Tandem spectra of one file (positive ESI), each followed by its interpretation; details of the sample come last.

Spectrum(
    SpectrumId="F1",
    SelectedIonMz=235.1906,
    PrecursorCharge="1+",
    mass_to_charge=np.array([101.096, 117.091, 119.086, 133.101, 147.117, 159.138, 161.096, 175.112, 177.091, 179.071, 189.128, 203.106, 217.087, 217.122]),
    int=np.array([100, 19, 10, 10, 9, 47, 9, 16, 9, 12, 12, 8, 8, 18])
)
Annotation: Ion C12H27O4+, likely [M+H]+ of C12H26O4; structure open. It comes off at 7.0 min.
Peak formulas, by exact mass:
- 101.096 C6H13O+
- 117.091 C6H13O2+
- 119.086 C9H11+
- 133.101 C10H13+
- 147.117 C11H15+
- 159.138 C9H19O2+

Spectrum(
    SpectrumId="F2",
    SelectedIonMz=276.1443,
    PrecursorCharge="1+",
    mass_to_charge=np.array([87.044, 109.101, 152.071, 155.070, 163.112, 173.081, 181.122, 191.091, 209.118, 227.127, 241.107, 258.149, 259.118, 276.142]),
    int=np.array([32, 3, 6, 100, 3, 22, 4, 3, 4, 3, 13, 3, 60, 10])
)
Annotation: The ion is C12H22NO6+. It comes off at 7.0 min.
Peak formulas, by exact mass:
- 87.044 C4H7O2+
- 155.070 C8H11O3+
- 173.081 C8H13O4+
- 241.107 C12H17O5+
- 259.118 C12H19O6+
- 276.142 precursor

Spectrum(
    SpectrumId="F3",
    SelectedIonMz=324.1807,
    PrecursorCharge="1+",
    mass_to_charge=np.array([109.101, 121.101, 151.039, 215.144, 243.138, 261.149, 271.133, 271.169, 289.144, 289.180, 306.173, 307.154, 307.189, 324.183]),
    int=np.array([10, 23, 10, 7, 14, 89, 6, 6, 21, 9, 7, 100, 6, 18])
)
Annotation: Ion C17H26NO5+, likely [M+NH4]+ of C17H22O5; structure open. It comes off at 7.0 min.
Peak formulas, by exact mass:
- 109.101 C8H13+
- 121.101 C9H13+
- 151.039 C8H7O3+
- 215.144 C15H19O+
- 243.138 C16H19O2+
- 261.149 C16H21O3+
- 271.133 C17H19O3+
- 289.144 C17H21O4+
- 307.154 C17H23O5+
- 324.183 precursor

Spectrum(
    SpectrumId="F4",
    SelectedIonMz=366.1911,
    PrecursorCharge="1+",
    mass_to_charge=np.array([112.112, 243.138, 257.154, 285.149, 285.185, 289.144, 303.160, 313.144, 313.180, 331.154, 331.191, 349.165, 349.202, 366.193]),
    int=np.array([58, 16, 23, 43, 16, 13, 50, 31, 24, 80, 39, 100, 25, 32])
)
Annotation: The ion is C19H28NO6+. It comes off at 7.0 min.
Peak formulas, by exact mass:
- 243.138 C16H19O2+
- 257.154 C17H21O2+
- 285.149 C18H21O3+
- 289.144 C17H21O4+
- 303.160 C18H23O4+
- 313.144 C19H21O4+
- 331.154 C19H23O5+
- 349.165 C19H25O6+
- 366.193 precursor

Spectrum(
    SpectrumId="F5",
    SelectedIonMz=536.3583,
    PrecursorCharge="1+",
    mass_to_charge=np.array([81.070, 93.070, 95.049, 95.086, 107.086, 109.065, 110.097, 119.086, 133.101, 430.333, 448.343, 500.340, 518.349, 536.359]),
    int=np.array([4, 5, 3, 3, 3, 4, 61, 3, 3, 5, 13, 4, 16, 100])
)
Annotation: The ion is C30H50NO7+. It comes off at 7.2 min.
Peak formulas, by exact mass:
- 81.070 C6H9+
- 93.070 C7H9+
- 95.049 C6H7O+
- 95.086 C7H11+
- 107.086 C8H11+
- 109.065 C7H9O+
- 110.097 C7H12N+
- 119.086 C9H11+
- 133.101 C10H13+
- 430.333 C27H44NO3+
- 448.343 C27H46NO4+
- 500.340 C30H46NO5+
- 518.349 C30H48NO6+
- 536.359 precursor

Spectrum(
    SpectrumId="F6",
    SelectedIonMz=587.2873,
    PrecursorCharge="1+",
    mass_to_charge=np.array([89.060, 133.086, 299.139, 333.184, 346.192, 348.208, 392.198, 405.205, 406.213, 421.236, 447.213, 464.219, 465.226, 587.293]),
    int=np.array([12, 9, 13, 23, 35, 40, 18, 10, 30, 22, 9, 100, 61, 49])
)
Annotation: Ion C33H39N4O6+, likely [M+H]+ of C33H38N4O6; structure open. It comes off at 7.3 min.
Peak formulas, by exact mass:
- 299.139 C17H19N2O3+
- 346.192 C22H24N3O+
- 348.208 C22H26N3O+
- 392.198 C23H26N3O3+
- 406.213 C24H28N3O3+
- 464.219 C26H30N3O5+
- 465.226 C28H33O6+
- 587.293 precursor
Chance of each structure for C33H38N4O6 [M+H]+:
- C=CC1=C(C)C(Cc2[nH]c(C=c3[nH]c(=CC4=NC(=O)C(C)C4=CC)c(C)c3CCC(=O)O)c(CCC(=O)O)c2C)NC1=O: 0.46
- none of these: 0.54

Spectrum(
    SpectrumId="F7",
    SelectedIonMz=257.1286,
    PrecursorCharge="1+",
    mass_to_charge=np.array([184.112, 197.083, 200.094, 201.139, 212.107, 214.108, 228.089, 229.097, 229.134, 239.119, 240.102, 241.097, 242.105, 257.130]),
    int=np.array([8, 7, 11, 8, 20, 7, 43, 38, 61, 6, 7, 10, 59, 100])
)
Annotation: The ion is C15H17N2O2+. It comes off at 7.4 min.
Peak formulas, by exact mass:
- 184.112 C13H14N+
- 200.094 C12H12N2O+•
- 201.139 C13H17N2+
- 212.107 C14H14NO+
- 228.089 C13H12N2O2+•
- 229.097 C13H13N2O2+
- 229.134 C14H17N2O+
- 239.119 C15H15N2O+
- 240.102 C15H14NO2+
- 241.097 C14H13N2O2+
- 242.105 C14H14N2O2+•
- 257.130 precursor

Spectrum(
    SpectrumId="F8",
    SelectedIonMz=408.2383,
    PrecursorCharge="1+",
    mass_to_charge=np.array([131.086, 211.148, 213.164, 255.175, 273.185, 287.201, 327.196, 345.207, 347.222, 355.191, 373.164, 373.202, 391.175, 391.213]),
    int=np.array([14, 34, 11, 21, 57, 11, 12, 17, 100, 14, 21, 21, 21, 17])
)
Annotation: Ion C22H34NO6+, likely [M+NH4]+ of C22H30O6; structure open. It comes off at 7.5 min.
Peak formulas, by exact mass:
- 131.086 C10H11+
- 211.148 C16H19+
- 213.164 C16H21+
- 255.175 C18H23O+
- 273.185 C18H25O2+
- 287.201 C19H27O2+
- 327.196 C21H27O3+
- 345.207 C21H29O4+
- 347.222 C21H31O4+
- 355.191 C22H27O4+
- 373.202 C22H29O5+
- 391.213 C22H31O6+

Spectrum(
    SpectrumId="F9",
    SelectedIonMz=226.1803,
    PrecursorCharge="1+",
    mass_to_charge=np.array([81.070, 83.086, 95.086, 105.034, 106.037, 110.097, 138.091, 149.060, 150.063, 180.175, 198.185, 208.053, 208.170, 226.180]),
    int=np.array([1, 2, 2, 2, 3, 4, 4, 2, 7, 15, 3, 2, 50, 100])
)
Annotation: Ion C13H24NO2+, likely [M+H]+ of C13H23NO2; structure open. It comes off at 7.6 min.
Peak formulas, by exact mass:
- 83.086 C6H11+
- 95.086 C7H11+
- 110.097 C7H12N+
- 138.091 C8H12NO+
- 180.175 C12H22N+
- 198.185 C12H24NO+
- 208.170 C13H22NO+
- 226.180 precursor

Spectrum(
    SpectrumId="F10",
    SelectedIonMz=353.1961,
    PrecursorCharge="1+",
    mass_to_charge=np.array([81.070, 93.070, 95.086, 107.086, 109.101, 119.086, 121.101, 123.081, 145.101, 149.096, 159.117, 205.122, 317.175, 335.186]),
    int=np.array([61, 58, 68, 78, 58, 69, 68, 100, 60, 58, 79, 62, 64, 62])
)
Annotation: The ion is C19H29O6+. It comes off at 7.6 min.
Peak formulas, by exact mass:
- 81.070 C6H9+
- 93.070 C7H9+
- 95.086 C7H11+
- 107.086 C8H11+
- 109.101 C8H13+
- 119.086 C9H11+
- 121.101 C9H13+
- 123.081 C8H11O+
- 145.101 C11H13+
- 149.096 C10H13O+
- 159.117 C12H15+
- 205.122 C13H17O2+
- 317.175 C19H25O4+
- 335.186 C19H27O5+

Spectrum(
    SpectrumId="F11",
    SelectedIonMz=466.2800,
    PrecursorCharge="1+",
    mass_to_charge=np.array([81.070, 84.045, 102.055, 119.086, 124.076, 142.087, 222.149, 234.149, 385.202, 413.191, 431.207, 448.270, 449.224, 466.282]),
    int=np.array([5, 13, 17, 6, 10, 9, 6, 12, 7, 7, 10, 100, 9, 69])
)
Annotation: The ion is C25H40NO7+. It comes off at 7.6 min.
Peak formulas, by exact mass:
- 81.070 C6H9+
- 84.045 C4H6NO+
- 102.055 C4H8NO2+
- 119.086 C9H11+
- 124.076 C7H10NO+
- 142.087 C7H12NO2+
- 222.149 C13H20NO2+
- 234.149 C14H20NO2+
- 385.202 C23H29O5+
- 448.270 C25H38NO6+
- 466.282 precursor

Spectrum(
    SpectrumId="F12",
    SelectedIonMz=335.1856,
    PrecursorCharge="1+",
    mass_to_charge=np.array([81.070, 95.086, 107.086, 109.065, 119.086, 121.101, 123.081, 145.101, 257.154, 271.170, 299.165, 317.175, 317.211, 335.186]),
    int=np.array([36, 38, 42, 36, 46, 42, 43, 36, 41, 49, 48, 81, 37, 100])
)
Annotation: The ion is C19H27O5+. It comes off at 7.7 min.
Peak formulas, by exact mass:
- 81.070 C6H9+
- 95.086 C7H11+
- 107.086 C8H11+
- 109.065 C7H9O+
- 119.086 C9H11+
- 121.101 C9H13+
- 123.081 C8H11O+
- 145.101 C11H13+
- 257.154 C17H21O2+
- 271.170 C18H23O2+
- 299.165 C19H23O3+
- 317.175 C19H25O4+
- 335.186 precursor

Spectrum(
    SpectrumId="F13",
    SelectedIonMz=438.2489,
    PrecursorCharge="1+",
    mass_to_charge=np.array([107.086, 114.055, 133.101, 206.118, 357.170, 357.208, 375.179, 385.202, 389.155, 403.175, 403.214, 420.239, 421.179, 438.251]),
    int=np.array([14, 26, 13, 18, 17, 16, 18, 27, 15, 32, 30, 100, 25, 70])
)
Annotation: The ion is C23H36NO7+. It comes off at 7.7 min.
Peak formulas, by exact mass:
- 107.086 C8H11+
- 133.101 C10H13+
- 206.118 C12H16NO2+
- 357.170 C21H25O5+
- 357.208 C22H29O4+
- 385.202 C23H29O5+
- 420.239 C23H34NO6+
- 438.251 precursor

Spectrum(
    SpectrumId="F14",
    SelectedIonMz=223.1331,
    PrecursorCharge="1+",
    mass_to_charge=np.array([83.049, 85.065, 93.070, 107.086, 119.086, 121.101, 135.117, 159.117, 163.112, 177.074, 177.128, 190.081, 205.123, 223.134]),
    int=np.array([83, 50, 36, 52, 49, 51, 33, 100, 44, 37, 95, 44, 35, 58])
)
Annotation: Ion C13H19O3+, likely [M+H]+ of C13H18O3; structure open. It comes off at 7.8 min.
Peak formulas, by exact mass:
- 83.049 C5H7O+
- 85.065 C5H9O+
- 93.070 C7H9+
- 107.086 C8H11+
- 119.086 C9H11+
- 121.101 C9H13+
- 135.117 C10H15+
- 159.117 C12H15+
- 163.112 C11H15O+
- 177.128 C12H17O+
- 205.123 C13H17O2+
- 223.134 precursor

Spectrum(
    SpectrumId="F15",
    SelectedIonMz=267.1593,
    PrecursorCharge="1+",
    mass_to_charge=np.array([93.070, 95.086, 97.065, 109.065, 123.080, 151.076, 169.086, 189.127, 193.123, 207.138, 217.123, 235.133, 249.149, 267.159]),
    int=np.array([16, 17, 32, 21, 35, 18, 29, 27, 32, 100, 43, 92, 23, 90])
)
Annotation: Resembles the [M+H]+ spectrum of Methyl jasmonate (CCC=CCC1C(=O)CCC1CC(=O)OC, m/z 225.1485); the precursor differs by +C2H2O. Ion C15H23O4+, neutral C15H22O4. The scaffold is a hypothesis. It comes off at 7.9 min.
Peak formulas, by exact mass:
- 93.070 C7H9+
- 95.086 C7H11+
- 97.065 C6H9O+
- 109.065 C7H9O+
- 123.080 C8H11O+
- 151.076 C9H11O2+
- 169.086 C9H13O3+
- 189.127 C13H17O+
- 193.123 C12H17O2+
- 207.138 C13H19O2+
- 217.123 C14H17O2+
- 235.133 C14H19O3+
- 249.149 C15H21O3+
- 267.159 precursor

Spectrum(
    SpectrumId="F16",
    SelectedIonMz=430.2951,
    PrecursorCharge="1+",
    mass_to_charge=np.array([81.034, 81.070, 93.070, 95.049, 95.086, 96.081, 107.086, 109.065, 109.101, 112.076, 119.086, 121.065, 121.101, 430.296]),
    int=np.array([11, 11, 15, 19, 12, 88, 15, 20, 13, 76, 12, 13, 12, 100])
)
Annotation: The ion is C26H40NO4+. It comes off at 8.0 min.
Peak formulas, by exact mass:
- 81.034 C5H5O+
- 81.070 C6H9+
- 93.070 C7H9+
- 95.049 C6H7O+
- 95.086 C7H11+
- 96.081 C6H10N+
- 107.086 C8H11+
- 109.065 C7H9O+
- 109.101 C8H13+
- 112.076 C6H10NO+
- 119.086 C9H11+
- 121.065 C8H9O+
- 121.101 C9H13+
- 430.296 precursor

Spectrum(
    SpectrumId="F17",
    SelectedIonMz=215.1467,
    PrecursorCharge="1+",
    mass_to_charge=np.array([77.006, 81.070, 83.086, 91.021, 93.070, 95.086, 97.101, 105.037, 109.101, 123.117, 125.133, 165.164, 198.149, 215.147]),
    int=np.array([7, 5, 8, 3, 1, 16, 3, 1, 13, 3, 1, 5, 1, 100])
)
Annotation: Ion C12H23OS+, likely [M+H]+ of C12H22OS; structure open. It comes off at 8.1 min.
Peak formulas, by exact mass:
- 77.006 C2H5OS+
- 81.070 C6H9+
- 83.086 C6H11+
- 91.021 C3H7OS+
- 93.070 C7H9+
- 95.086 C7H11+
- 97.101 C7H13+
- 105.037 C4H9OS+
- 109.101 C8H13+
- 123.117 C9H15+
- 125.133 C9H17+
- 165.164 C12H21+
- 215.147 precursor

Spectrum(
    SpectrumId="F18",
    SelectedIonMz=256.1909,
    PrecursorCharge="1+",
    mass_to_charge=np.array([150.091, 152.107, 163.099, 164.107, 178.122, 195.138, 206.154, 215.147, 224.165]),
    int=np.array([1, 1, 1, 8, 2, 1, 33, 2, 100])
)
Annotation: Ion C14H26NO3+, likely [M+H]+ of C14H25NO3; structure open. It comes off at 8.2 min.
Peak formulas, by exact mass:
- 206.154 C13H20NO+
- 224.165 C13H22NO2+

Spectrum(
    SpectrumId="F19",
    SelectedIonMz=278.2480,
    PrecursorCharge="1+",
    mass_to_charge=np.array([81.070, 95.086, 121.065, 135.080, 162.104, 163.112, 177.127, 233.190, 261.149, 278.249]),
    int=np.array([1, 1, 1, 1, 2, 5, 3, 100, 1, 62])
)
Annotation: The ion is C18H32NO+. It comes off at 8.2 min.
Peak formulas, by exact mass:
- 163.112 C11H15O+
- 233.190 C16H25O+
- 278.249 precursor

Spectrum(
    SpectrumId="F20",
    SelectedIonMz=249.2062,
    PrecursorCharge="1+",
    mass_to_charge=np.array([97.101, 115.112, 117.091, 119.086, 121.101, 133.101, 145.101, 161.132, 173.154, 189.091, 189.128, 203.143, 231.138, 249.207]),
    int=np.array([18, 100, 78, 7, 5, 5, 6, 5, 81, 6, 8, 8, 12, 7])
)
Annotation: Ion C13H29O4+, likely [M+H]+ of C13H28O4; structure open. It comes off at 8.2 min.
Peak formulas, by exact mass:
- 97.101 C7H13+
- 115.112 C7H15O+
- 117.091 C6H13O2+
- 119.086 C9H11+
- 121.101 C9H13+
- 133.101 C10H13+
- 161.132 C12H17+
- 173.154 C10H21O2+
- 249.207 precursor

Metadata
Source given for the study: environmental samples
Acquired on: Q Exactive
Study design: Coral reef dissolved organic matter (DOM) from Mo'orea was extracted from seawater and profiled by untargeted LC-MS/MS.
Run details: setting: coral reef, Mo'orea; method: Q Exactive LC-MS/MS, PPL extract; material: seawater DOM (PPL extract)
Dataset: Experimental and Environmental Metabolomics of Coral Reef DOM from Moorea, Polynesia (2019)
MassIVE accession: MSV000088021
